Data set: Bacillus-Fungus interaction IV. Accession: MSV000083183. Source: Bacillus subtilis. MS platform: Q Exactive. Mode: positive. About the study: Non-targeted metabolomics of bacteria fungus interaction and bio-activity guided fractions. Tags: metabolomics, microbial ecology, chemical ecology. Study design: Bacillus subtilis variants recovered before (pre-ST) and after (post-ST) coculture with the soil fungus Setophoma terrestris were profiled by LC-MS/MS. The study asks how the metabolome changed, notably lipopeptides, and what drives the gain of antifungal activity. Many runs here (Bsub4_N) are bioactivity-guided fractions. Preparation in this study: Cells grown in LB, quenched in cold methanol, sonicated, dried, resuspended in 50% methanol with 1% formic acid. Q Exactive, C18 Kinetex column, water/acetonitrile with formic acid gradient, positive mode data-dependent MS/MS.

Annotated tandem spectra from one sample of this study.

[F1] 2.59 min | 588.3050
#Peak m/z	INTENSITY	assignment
86.0965	65	C5H12N+
120.0809	7	C8H10N+
132.1015	5	C6H14NO2+
160.1006	5
199.1805	15	C11H23N2O+
201.1236	10	C9H17N2O3+
215.1395	23	C10H19N2O3+
225.0181	5
227.1762	9	C12H23N2O2+
229.1186	5	C10H17N2O4+
231.0986	11	C9H15N2O5+
243.1337	34	C11H19N2O4+
247.1113	100
289.1686	5	C12H25N4O2S+
Annotation: Ion formula C26H46N5O8S+; adduct and structure open. Confidence 0.99.

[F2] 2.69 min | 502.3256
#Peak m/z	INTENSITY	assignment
86.0966	100	C5H12N+
129.1025	25	C6H13N2O+
132.1022	5	C6H14NO2+
157.0972	11	C7H13N2O2+
173.1282	7	C8H17N2O2+
187.1446	14	C9H19N2O2+
197.1286	5	C10H17N2O2+
201.1236	8	C9H17N2O3+
215.1393	23	C10H19N2O3+
225.1602	5	C12H21N2O2+
233.1499	28	C10H21N2O4+
270.1820	11	C13H24N3O3+
328.2222	5	C16H30N3O4+
371.2286	11	C17H31N4O5+
Annotation: Likely formula C23H43N5O7 ([M+H]+, ion C23H44N5O7+). Confidence 0.93.

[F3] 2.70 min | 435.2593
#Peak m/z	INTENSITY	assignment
82.8882	3
86.0966	100	C5H12N+
120.0809	27	C8H10N+
129.1022	4	C6H13N2O+
143.1188	3
166.0860	14	C9H12NO2+
171.1129	3
177.1023	9	C10H13N2O+
185.1650	87	C10H21N2O+
213.1599	36	C11H21N2O2+
219.1497	6	C13H19N2O+
223.1080	12	C11H15N2O3+
270.1819	9	C13H24N3O3+
435.2587	46	precursor
Annotation: Likely formula C22H34N4O5 ([M+H]+, ion C22H35N4O5+). Likely class: Polypeptides. Confidence 1.00.

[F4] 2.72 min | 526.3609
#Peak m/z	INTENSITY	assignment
86.0966	14	C5H12N+
120.0811	15	C8H10N+
169.1338	64	C9H17N2O+
171.1492	9	C9H19N2O+
185.1656	16	C10H21N2O+
187.1082	7	C8H15N2O3+
197.1284	51	C10H17N2O2+
199.1438	10	C10H19N2O2+
213.1598	23	C11H21N2O2+
215.1393	100	C10H19N2O3+
219.1483	6
229.1552	10	C11H21N2O3+
314.2061	7	C15H28N3O4+
328.2228	47	C16H30N3O4+
Annotation: Likely formula C26H47N5O6 ([M+H]+, ion C26H48N5O6+). Confidence 0.94.

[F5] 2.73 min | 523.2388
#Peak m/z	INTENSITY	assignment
84.0446	11	C4H6NO+
86.0966	56	C5H12N+
88.0395	28	C3H6NO2+
102.0549	10	C4H8NO2+
120.0809	100	C8H10N+
132.1022	28	C6H14NO2+
186.0917	27	C12H12NO+
201.1236	22	C9H17N2O3+
231.1132	95	C13H15N2O2+
247.1289	36	C10H19N2O5+
249.1237	68	C13H17N2O3+
259.1078	44	C14H15N2O3+
277.1179	10	C14H17N2O4+
374.1358	26	C18H20N3O6+
Annotation: Likely formula C24H34N4O9 ([M+H]+, ion C24H35N4O9+). Likely class: Polypeptides. Confidence 0.99.
Candidates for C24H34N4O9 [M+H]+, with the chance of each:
9% CC(C)CC(NC(=O)C(CC(=O)O)NC(=O)C(Cc1ccccc1)NC(=O)C(N)CCC(=O)O)C(=O)O (in silico)
4% CCC(C)C(NC(=O)C(CC(=O)O)NC(=O)C(Cc1ccccc1)NC(=O)C(N)CCC(=O)O)C(=O)O (in silico)
87% none of these

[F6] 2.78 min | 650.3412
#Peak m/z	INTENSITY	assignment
86.0966	57	C5H12N+
120.0809	64	C8H10N+
144.0655	22	C6H10NO3+
162.0764	48	C6H12NO4+
183.1127	12	C9H15N2O2+
201.1237	14	C9H17N2O3+
211.1076	12	C10H15N2O3+
215.1393	13	C10H19N2O3+
233.1652	100	C14H21N2O+
243.1333	23	C11H19N2O4+
261.1627	39
390.2022	41	C20H28N3O5+
461.2722	7
489.2720	11
Annotation: Likely formula C31H47N5O10 ([M+H]+, ion C31H48N5O10+). Confidence 0.97.

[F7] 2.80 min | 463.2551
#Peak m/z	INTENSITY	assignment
86.0967	12	C5H12N+
87.0555	2
120.0807	3
143.0819	2
166.0865	2
173.1287	17	C8H17N2O2+
263.1394	100	C14H19N2O3+
Annotation: Likely formula C23H34N4O6 ([M+H]+, ion C23H35N4O6+). Confidence 0.99.
Candidates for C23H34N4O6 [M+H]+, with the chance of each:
9% CCC(C)C(NC(=O)C(N)CO)C(=O)N1CCCC1C(=O)NC(Cc1ccccc1)C(=O)O (in silico)
5% CC(C)CC(NC(=O)C(N)CO)C(=O)N1CCCC1C(=O)NC(Cc1ccccc1)C(=O)O (in silico)
86% none of these

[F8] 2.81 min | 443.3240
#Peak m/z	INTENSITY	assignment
84.0811	6	C5H10N+
86.0966	96	C5H12N+
120.0811	25	C8H10N+
121.0844	11
129.1024	7	C6H13N2O+
136.0760	11	C8H10NO+
171.1493	10	C9H19N2O+
185.1651	100	C10H21N2O+
213.1601	89	C11H21N2O2+
231.1707	67	C11H23N2O3+
249.1235	6
250.1281	6
278.1221	6
312.2288	13	C16H30N3O3+
Annotation: Likely formula C22H42N4O5 ([M+H]+, ion C22H43N4O5+). Confidence 0.97.

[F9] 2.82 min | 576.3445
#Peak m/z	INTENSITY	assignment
86.0966	100	C5H12N+
150.0586	10	C5H12NO2S+
157.1334	6	C8H17N2O+
173.1284	9	C8H17N2O2+
185.1291	5	C9H17N2O2+
197.1273	3
199.1806	46	C11H23N2O+
201.1238	20	C9H17N2O3+
227.1757	49	C12H23N2O2+
237.0903	18
279.1341	29	C14H19N2O4+
332.1638	3
340.2589	4	C18H34N3O3+
350.1748	10	C14H28N3O5S+
Annotation: Likely formula C26H49N5O7S ([M+H]+, ion C26H50N5O7S+). Confidence 0.83.

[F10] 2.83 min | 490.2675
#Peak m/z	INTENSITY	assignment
84.0811	6	C5H10N+
86.0966	25	C5H12N+
115.1176	4
119.0176	4
120.0810	10	C8H10N+
129.1021	8	C6H13N2O+
155.1183	6	C8H15N2O+
183.1128	6	C9H15N2O2+
200.1234	4
200.1390	21	C9H18N3O2+
229.1547	25	C11H21N2O3+
234.1235	5	C12H16N3O2+
263.1394	100	C14H19N2O3+
321.1238	4
Annotation: Likely formula C24H35N5O6 ([M+H]+, ion C24H36N5O6+). Confidence 0.96.

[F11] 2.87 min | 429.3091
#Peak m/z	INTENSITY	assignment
84.0811	5	C5H10N+
86.0966	100	C5H12N+
129.1024	10	C6H13N2O+
132.1021	5	C6H14NO2+
157.1339	35	C8H17N2O+
185.1288	31	C9H17N2O2+
199.1811	8	C11H23N2O+
203.1397	2
227.1755	3
245.1864	27	C12H25N2O3+
253.1911	4
298.2124	7	C15H28N3O3+
Annotation: Likely formula C21H40N4O5 ([M+H]+, ion C21H41N4O5+). Likely class: Polypeptides. Confidence 0.98.

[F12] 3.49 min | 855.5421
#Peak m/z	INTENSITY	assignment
86.0967	34	C5H12N+
141.1027	9	C7H13N2O+
156.1135	7	C7H14N3O+
158.0926	7	C6H12N3O2+
169.0971	13	C8H13N2O2+
175.1190	22	C6H15N4O2+
186.1239	71	C8H16N3O2+
199.1800	7	C11H23N2O+
214.1189	35	C9H16N3O3+
242.1501	16	C11H20N3O3+
327.2036	15
355.2318	7
438.2337	7
855.5424	100	precursor
Annotation: Likely formula C38H70N12O10 ([M+H]+, ion C38H71N12O10+). Confidence 0.94.

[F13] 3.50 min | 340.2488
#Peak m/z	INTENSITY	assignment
81.0703	16	C6H9+
86.0965	13	C5H12N+
90.0551	100	C3H8NO2+
93.0699	16	C7H9+
95.0857	15	C7H11+
121.1013	9	C9H13+
135.1168	12	C10H15+
145.1011	10	C11H13+
149.1327	17	C11H17+
159.1169	12	C12H15+
173.1309	14
215.1799	20	C16H23+
233.1902	14	C16H25O+
322.2384	9	C19H32NO3+
Annotation: Likely formula C19H33NO4 ([M+H]+, ion C19H34NO4+). Confidence 0.93.

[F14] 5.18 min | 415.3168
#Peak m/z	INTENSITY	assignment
83.0606	6	C4H7N2+
84.0446	32	C4H6NO+
84.0811	10	C5H10N+
95.0856	4
101.0712	10	C4H9N2O+
102.0552	5	C4H8NO2+
129.0660	21	C5H9N2O2+
130.0500	100	C5H8NO3+
147.0767	24	C5H11N2O3+
251.2374	4	C17H31O+
268.2628	7	C17H34NO+
286.2739	6	C17H36NO2+
380.2796	8	C22H38NO4+
397.3051	5	C22H41N2O4+
Annotation: Likely formula C22H42N2O5 ([M+H]+, ion C22H43N2O5+). Confidence 0.99.
Candidates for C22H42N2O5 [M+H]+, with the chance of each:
14% CCCCCCCCCCCCCCC(O)CC(=O)NC(CCC(N)=O)C(=O)O (in silico)
86% none of these

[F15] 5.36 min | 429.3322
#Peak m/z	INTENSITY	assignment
81.0700	7	C6H9+
90.0551	6	C3H8NO2+
95.0855	6	C7H11+
159.0763	14	C6H11N2O3+
161.0929	12	C6H13N2O3+
213.1434	5
261.8149	6
291.9347	5
294.2802	12	C19H36NO+
312.2901	100	C19H38NO2+
329.7930	5
340.2848	62	C20H38NO3+
344.3409	5
354.0358	5
Annotation: Likely formula C23H44N2O5 ([M+H]+, ion C23H45N2O5+). Confidence 0.95.
Candidates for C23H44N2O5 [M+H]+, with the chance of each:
17% CCCCCCCCCCCCCCC(O)CC(=O)NC(C)C(=O)NC(C)C(=O)O (in silico)
83% none of these

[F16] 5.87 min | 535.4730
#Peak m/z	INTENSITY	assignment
81.0701	56	C6H9+
83.0857	22	C6H11+
93.0700	23	C7H9+
95.0856	60	C7H11+
97.0649	19	C6H9O+
97.1012	24	C7H13+
107.0856	26	C8H11+
109.1012	41	C8H13+
111.1172	15	C8H15+
121.1014	34	C9H13+
123.1170	17	C9H15+
135.1167	27	C10H15+
299.2581	100	C18H35O3+
535.4727	100	precursor
Annotation: Ion formula C34H63O4+; adduct and structure open. Confidence 0.99.

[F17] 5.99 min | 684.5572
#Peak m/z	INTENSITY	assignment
81.0701	100	C6H9+
93.0703	30	C7H9+
95.0857	85	C7H11+
105.0701	18	C8H9+
107.0855	46	C8H11+
109.1013	63	C8H13+
121.1013	45	C9H13+
123.1167	34	C9H15+
133.1014	20	C10H13+
135.1169	39	C10H15+
137.1324	21	C10H17+
147.1169	21	C11H15+
149.1325	38	C11H17+
163.1486	23	C12H19+
Annotation: Likely formula C43H70O5 ([M+NH4]+, ion C43H74NO5+). Confidence 0.92.

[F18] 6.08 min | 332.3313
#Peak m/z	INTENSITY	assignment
91.0543	37	C7H7+
109.1010	1
119.0855	2	C9H11+
136.1121	5	C9H14N+
149.0596	9
240.2688	22	C16H34N+
316.1068	1
332.3315	100	precursor
Annotation: Ion formula C23H42N+; adduct and structure open. Confidence 1.00.

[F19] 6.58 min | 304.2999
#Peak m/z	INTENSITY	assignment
80.0495	4	C5H6N+
91.0543	26	C7H7+
109.9302	1
109.9403	1
212.2378	18	C14H30N+
304.3001	100	precursor
Annotation: Ion formula C21H38N+; adduct and structure open. Confidence 1.00.

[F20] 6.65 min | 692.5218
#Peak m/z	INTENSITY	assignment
81.0703	18	C6H9+
83.0859	9	C6H11+
85.1014	8	C6H13+
95.0856	24	C7H11+
97.1012	8	C7H13+
109.1013	15	C8H13+
111.1167	7	C8H15+
123.1166	5	C9H15+
194.9690	4
411.2288	4
419.8094	4
537.4881	100	C34H65O4+
551.5056	24	C35H67O4+
671.9048	4
Annotation: Ion formula C37H75NO8P+; adduct and structure open. Confidence 0.98.

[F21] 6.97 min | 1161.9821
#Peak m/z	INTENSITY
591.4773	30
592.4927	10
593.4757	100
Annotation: Unassigned.

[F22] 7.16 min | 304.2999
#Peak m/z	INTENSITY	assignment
80.0498	7	C5H6N+
91.0543	20	C7H7+
212.2376	17	C14H30N+
304.3000	100	precursor
Annotation: Ion formula C21H38N+; adduct and structure open. Confidence 1.00.

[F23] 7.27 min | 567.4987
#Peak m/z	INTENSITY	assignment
81.0701	23	C6H9+
83.0858	18	C6H11+
85.1015	11	C6H13+
95.0857	28	C7H11+
97.1013	17	C7H13+
109.1013	16	C8H13+
111.1170	9	C8H15+
123.1169	14	C9H15+
125.1323	4
137.1323	9	C10H17+
299.2584	4
331.1448	3
341.2690	100	C20H37O4+
369.2997	26	C22H41O4+
Annotation: Level 4: C35H67O5+.

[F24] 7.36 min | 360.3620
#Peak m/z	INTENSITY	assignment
79.9030	2
91.0544	34	C7H7+
163.0751	4
268.3002	24	C18H38N+
299.8774	2
360.3628	100	precursor
Annotation: [M]+ of C25H46N: Cetalkonium, CCCCCCCCCCCCCCCC[N+](C)(C)Cc1ccccc1, or an isomer much like it. Confidence 0.94.
Candidates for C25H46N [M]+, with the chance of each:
94% Cetalkonium, CCCCCCCCCCCCCCCC[N+](C)(C)Cc1ccccc1
6% none of these
